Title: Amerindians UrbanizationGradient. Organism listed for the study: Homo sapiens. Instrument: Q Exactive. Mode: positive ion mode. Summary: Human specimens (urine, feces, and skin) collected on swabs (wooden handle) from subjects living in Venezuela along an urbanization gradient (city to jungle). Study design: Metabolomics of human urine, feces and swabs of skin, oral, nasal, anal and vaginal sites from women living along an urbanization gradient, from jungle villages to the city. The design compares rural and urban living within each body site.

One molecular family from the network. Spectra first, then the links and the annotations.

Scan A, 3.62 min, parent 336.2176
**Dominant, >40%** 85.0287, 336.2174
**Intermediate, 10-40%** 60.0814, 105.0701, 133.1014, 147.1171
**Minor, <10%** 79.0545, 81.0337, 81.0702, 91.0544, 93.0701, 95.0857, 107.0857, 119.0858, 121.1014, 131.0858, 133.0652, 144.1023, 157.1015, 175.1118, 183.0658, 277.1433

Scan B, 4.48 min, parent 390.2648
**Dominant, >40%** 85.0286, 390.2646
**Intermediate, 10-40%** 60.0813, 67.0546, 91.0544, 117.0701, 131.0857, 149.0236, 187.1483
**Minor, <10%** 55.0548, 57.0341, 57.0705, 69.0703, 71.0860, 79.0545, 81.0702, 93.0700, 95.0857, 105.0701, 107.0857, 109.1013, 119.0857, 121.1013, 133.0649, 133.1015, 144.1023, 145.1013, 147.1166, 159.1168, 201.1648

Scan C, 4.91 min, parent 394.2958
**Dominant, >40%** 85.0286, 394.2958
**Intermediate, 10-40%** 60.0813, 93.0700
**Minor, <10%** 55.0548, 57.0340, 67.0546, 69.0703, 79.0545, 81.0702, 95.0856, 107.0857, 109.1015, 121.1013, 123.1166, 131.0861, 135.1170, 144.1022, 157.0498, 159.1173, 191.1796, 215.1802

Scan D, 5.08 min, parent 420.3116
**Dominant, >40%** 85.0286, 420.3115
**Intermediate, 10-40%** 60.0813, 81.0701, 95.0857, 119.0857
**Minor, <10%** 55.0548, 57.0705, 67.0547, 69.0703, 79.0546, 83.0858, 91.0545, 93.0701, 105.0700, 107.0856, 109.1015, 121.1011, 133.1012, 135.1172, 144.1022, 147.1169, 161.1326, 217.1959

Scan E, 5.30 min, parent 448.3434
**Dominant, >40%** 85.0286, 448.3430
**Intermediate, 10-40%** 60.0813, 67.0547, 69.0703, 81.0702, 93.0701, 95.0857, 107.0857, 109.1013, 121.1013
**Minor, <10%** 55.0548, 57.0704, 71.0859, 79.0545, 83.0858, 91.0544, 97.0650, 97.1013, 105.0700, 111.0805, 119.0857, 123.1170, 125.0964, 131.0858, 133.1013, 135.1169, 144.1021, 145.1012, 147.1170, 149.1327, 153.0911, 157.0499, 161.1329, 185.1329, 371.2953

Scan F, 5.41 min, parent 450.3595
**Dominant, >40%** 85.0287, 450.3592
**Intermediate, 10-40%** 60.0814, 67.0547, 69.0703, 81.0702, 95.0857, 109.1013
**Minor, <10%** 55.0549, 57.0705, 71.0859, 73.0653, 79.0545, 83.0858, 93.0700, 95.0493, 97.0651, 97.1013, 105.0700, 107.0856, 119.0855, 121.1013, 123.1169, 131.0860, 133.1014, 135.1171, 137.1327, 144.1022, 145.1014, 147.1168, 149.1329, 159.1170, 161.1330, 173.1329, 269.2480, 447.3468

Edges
E - D: 28.0318 (+C2H4)
D - C: 26.0158 (+C2H2)
D - B: 30.0468 (+C2H6)
D - A: 84.0940 (+C6H12)
F - E: 2.0161 (+H2)

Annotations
D: Level 3: CAR 18:4 | C25H41NO4 | [M+H]+.
E: Lipid CAR 20:4 (C27H45NO4, [M+H]+), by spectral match. (acylcarnitine)
C: Peaks explained: 121.1013 C9H13+, 107.0857 C8H11+, 93.0700 C7H9+, 85.0286 C4H5O2+, 81.0702 C6H9+, 60.0813 C3H10N+. Composition C23H40NO4+; not identified further. Class: Fatty Acyls. Confidence 1.00.
B: Composition C23H36NO4+; not identified further. Class: Fatty Acyls.
A: Fragments: 147.1171 C11H15+, 133.1014 C10H13+, 105.0701 C8H9+, 85.0287 C4H5O2+, 81.0702 C6H9+, 60.0814 C3H10N+. Composition C19H30NO4+; not identified further. Class: Fatty Acyls. Confidence 1.00.
F: Fragment formulas: 95.0857 C7H11+, 85.0287 C4H5O2+, 81.0702 C6H9+. Composition C27H48NO4+; not identified further. Class: Fatty Acyls. Confidence 1.00.
